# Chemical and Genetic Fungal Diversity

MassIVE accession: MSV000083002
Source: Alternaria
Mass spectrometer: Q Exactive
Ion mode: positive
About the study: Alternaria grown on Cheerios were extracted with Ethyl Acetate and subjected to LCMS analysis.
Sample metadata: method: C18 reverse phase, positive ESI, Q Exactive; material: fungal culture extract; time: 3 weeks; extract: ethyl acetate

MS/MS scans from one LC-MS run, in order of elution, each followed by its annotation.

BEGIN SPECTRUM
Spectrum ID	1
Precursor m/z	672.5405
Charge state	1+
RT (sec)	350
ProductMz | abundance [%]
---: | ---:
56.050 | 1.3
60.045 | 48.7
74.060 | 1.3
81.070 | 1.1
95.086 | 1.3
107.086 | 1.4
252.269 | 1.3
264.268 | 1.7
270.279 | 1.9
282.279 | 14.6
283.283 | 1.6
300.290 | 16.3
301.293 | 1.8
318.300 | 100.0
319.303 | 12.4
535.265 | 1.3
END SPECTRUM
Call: Tentative composition C38H74NO8+. Estimated probability 0.59.
Peak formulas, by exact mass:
- 60.045: C2H6NO+
- 282.279: C18H36NO+
- 300.290: C18H38NO2+
- 318.300: C18H40NO3+

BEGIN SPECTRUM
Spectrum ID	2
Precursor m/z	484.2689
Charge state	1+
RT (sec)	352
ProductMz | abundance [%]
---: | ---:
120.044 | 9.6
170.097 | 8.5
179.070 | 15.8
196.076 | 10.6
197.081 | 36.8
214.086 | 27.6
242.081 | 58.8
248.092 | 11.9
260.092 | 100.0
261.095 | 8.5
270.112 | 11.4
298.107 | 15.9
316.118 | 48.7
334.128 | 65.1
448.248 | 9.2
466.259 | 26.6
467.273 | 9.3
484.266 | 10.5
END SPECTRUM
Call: Formula only (level 4): ion C28H38NO6+; adduct uncertain.
Peak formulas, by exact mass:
- 120.044: C7H6NO+
- 170.097: C12H12N+
- 179.070: C10H11O3+
- 196.076: C13H10NO+
- 197.081: C10H13O4+
- 214.086: C13H12NO2+
- 242.081: C14H12NO3+
- 248.092: C13H14NO4+
- 260.092: C14H14NO4+
- 270.112: C16H16NO3+
- 298.107: C17H16NO4+
- 316.118: C17H18NO5+
- 334.128: C17H20NO6+
- 448.248: C28H34NO4+ loss of 2 H2O
- 466.259: C28H36NO5+ loss of H2O
- 484.266: C28H38NO6+ (precursor)

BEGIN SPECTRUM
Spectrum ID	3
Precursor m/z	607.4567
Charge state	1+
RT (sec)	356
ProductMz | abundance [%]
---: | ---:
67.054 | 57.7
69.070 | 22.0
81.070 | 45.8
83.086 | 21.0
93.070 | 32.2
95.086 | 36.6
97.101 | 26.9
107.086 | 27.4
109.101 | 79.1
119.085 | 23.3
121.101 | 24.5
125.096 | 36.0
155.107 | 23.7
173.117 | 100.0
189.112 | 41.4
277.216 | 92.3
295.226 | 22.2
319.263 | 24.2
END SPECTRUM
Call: Tentative composition C36H63O7+. This ion alone may not settle the call. Estimated probability 0.71.
Peak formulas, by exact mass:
- 67.054: C5H7+
- 69.070: C5H9+
- 81.070: C6H9+
- 83.086: C6H11+
- 93.070: C7H9+
- 95.086: C7H11+
- 97.101: C7H13+
- 107.086: C8H11+
- 109.101: C8H13+
- 119.085: C9H11+
- 125.096: C8H13O+
- 155.107: C9H15O2+
- 173.117: C9H17O3+
- 189.112: C9H17O4+
- 277.216: C18H29O2+
- 295.226: C18H31O3+
- 319.263: C21H35O2+

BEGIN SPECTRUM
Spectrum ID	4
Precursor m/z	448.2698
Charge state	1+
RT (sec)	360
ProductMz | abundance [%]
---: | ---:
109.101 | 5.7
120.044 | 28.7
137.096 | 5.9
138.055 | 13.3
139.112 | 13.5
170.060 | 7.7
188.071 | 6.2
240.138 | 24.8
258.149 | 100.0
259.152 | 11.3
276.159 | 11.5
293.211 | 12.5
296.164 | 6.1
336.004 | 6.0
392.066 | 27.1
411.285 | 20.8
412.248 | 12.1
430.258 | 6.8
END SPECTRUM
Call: The ion is C25H38NO6+. Estimated probability 0.97.
Peak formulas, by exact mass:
- 109.101: C8H13+
- 120.044: C7H6NO+
- 137.096: C9H13O+
- 138.055: C7H8NO2+
- 139.112: C9H15O+
- 170.060: C11H8NO+
- 188.071: C11H10NO2+
- 240.138: C16H18NO+
- 258.149: C16H20NO2+
- 276.159: C16H22NO3+
- 293.211: C18H29O3+
- 412.248: C25H34NO4+ loss of 2 H2O
- 430.258: C25H36NO5+ loss of H2O

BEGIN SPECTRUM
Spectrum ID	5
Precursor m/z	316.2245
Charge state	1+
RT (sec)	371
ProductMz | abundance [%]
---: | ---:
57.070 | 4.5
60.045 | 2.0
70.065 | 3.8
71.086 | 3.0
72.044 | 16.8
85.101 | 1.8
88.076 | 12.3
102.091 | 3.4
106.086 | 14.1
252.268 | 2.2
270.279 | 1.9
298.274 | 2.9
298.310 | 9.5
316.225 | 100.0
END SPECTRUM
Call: The ion is C18H31NNaO2+. This ion alone may not settle the call. Estimated probability 0.95.
Peak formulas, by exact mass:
- 57.070: C4H9+
- 60.045: C2H6NO+
- 70.065: C4H8N+
- 71.086: C5H11+
- 72.044: C3H6NO+
- 85.101: C6H13+
- 88.076: C4H10NO+
- 102.091: C5H12NO+
- 106.086: C4H12NO2+
- 316.225: C18H31NNaO2+ (precursor)

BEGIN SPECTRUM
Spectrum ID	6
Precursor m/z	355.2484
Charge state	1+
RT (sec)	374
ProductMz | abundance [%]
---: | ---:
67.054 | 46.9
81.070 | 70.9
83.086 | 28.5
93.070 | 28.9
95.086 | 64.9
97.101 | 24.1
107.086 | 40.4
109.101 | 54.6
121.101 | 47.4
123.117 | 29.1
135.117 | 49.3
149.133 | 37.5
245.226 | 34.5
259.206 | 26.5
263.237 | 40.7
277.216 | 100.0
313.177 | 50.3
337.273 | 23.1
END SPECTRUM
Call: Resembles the [M+H-2H2O]+ spectrum of bempedoic acid (CC(C)(CCCCCC(O)CCCCCC(C)(C)C(=O)O)C(=O)O, m/z 309.2424); the precursor differs by +CH2O2. That gives C20H35O5+. The link is tentative.
Peak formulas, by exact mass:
- 67.054: C5H7+
- 81.070: C6H9+
- 83.086: C6H11+
- 93.070: C7H9+
- 95.086: C7H11+
- 97.101: C7H13+
- 107.086: C8H11+
- 109.101: C8H13+
- 123.117: C9H15+
- 135.117: C10H15+
- 149.133: C11H17+
- 245.226: C18H29+
- 263.237: C18H31O+ loss of C2H4O4
- 277.216: C18H29O2+ loss of C2H6O3

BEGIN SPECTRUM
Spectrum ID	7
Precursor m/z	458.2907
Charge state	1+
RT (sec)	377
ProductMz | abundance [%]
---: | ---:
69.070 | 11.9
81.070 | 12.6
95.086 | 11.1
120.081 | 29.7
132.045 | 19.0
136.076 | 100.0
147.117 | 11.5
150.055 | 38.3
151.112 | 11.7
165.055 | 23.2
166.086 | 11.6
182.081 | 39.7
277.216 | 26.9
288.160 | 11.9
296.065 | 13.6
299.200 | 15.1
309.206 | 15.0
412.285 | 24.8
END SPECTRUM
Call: Ion C27H40NO5+, likely [M+H]+ of C27H39NO5; structure open. Class: Carboxylic acids and derivatives. Estimated probability 0.93.
Peak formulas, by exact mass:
- 69.070: C5H9+
- 81.070: C6H9+
- 95.086: C7H11+
- 120.081: C8H10N+
- 132.045: C8H6NO+
- 136.076: C8H10NO+
- 147.117: C11H15+
- 150.055: C8H8NO2+
- 151.112: C10H15O+
- 165.055: C9H9O3+
- 166.086: C9H12NO2+
- 182.081: C9H12NO3+
- 277.216: C18H29O2+
- 288.160: C17H22NO3+
- 299.200: C20H27O2+
- 309.206: C18H29O4+
- 412.285: C26H38NO3+ loss of CH2O2

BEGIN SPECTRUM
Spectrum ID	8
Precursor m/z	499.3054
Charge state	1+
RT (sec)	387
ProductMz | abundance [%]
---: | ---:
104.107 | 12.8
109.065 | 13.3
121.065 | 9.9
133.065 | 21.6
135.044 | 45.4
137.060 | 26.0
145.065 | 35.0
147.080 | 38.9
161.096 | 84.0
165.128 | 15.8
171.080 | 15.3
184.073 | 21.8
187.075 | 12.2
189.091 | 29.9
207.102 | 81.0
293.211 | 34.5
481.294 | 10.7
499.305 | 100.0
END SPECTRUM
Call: Tentative composition C30H43O6+. Estimated probability 0.78.
Peak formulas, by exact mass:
- 109.065: C7H9O+
- 121.065: C8H9O+
- 133.065: C9H9O+
- 135.044: C8H7O2+
- 137.060: C8H9O2+
- 145.065: C10H9O+
- 147.080: C10H11O+
- 161.096: C11H13O+
- 165.128: C11H17O+
- 171.080: C12H11O+
- 184.073: C9H12O4+•
- 187.075: C12H11O2+
- 189.091: C12H13O2+
- 207.102: C12H15O3+
- 293.211: C18H29O3+
- 481.294: C30H41O5+ loss of H2O
- 499.305: C30H43O6+ (precursor)

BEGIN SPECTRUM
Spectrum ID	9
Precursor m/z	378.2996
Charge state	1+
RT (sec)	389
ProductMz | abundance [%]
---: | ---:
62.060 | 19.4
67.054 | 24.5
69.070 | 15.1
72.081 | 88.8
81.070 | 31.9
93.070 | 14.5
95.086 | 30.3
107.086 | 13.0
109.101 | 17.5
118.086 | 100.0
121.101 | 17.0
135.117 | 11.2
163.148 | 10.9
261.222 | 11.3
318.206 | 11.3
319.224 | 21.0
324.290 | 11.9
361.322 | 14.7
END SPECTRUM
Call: The ion is C23H40NO3+. Class: Carboxylic acids and derivatives. Estimated probability 1.00.
Peak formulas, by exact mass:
- 62.060: C2H8NO+
- 67.054: C5H7+
- 69.070: C5H9+
- 72.081: C4H10N+
- 81.070: C6H9+
- 93.070: C7H9+
- 95.086: C7H11+
- 107.086: C8H11+
- 109.101: C8H13+
- 118.086: C5H12NO2+
- 135.117: C10H15+
- 163.148: C12H19+
- 261.222: C18H29O+
- 324.290: C20H38NO2+ loss of C3H2O

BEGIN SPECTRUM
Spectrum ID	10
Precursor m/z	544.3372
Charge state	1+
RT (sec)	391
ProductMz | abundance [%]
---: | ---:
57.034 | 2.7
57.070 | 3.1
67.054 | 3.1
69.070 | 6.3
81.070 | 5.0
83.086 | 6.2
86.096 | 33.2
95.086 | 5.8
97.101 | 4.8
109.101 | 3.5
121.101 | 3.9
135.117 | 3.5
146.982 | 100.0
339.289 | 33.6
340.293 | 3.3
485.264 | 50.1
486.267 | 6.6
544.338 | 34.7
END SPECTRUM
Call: The ion is C26H52NNaO7P+. Class: Glycerophospholipids. Estimated probability 0.99.
Peak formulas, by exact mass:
- 69.070: C5H9+
- 81.070: C6H9+
- 83.086: C6H11+
- 86.096: C5H12N+
- 95.086: C7H11+
- 97.101: C7H13+
- 146.982: C2H5NaO4P+
- 339.289: C21H39O3+
- 485.264: C23H43NaO7P+ loss of C3H9N
- 544.338: C26H52NNaO7P+ (precursor)

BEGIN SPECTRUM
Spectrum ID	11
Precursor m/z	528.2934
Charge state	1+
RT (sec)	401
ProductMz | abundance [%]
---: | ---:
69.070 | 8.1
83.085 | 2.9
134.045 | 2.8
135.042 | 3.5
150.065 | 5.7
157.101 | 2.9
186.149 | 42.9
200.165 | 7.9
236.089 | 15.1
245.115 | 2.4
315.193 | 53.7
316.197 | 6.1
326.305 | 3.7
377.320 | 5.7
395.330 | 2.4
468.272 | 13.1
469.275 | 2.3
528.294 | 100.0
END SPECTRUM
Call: Ion C28H43NNaO7+, likely [M+Na]+ of C28H43NO7; structure open. Estimated probability 0.99.
Structure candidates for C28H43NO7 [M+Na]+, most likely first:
- CC(=O)OC(C)C=CC(=O)NC1CC(C)C(CC=C(C)C=CC2OC(C)(C)CC3(CO3)C2O)OC1C (0.13)
- something else (0.87)
Peak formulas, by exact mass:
- 69.070: C5H9+
- 83.085: C6H11+
- 134.045: C4H8NO4+
- 135.042: C6H8NaO2+
- 157.101: C12H13+
- 186.149: C10H20NO2+
- 200.165: C11H22NO2+
- 236.089: C10H15NNaO4+
- 245.115: C13H18NaO3+
- 315.193: C18H28NaO3+
- 326.305: C20H40NO2+
- 468.272: C26H39NNaO5+ loss of C2H4O2
- 528.294: C28H43NNaO7+ (precursor)

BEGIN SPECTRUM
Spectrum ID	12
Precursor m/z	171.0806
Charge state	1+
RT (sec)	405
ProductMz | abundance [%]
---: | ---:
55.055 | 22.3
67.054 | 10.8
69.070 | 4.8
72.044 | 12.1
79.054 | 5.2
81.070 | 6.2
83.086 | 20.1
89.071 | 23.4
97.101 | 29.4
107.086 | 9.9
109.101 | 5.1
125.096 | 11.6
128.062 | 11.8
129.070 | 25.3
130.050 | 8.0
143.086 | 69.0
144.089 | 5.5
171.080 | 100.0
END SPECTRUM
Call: The ion is C12H11O+. Estimated probability 1.00.
Peak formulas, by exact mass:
- 55.055: C4H7+
- 67.054: C5H7+
- 79.054: C6H7+ loss of C6H4O
- 128.062: C10H8+•
- 129.070: C10H9+ loss of C2H2O
- 143.086: C11H11+ loss of CO
- 171.080: C12H11O+ (precursor)
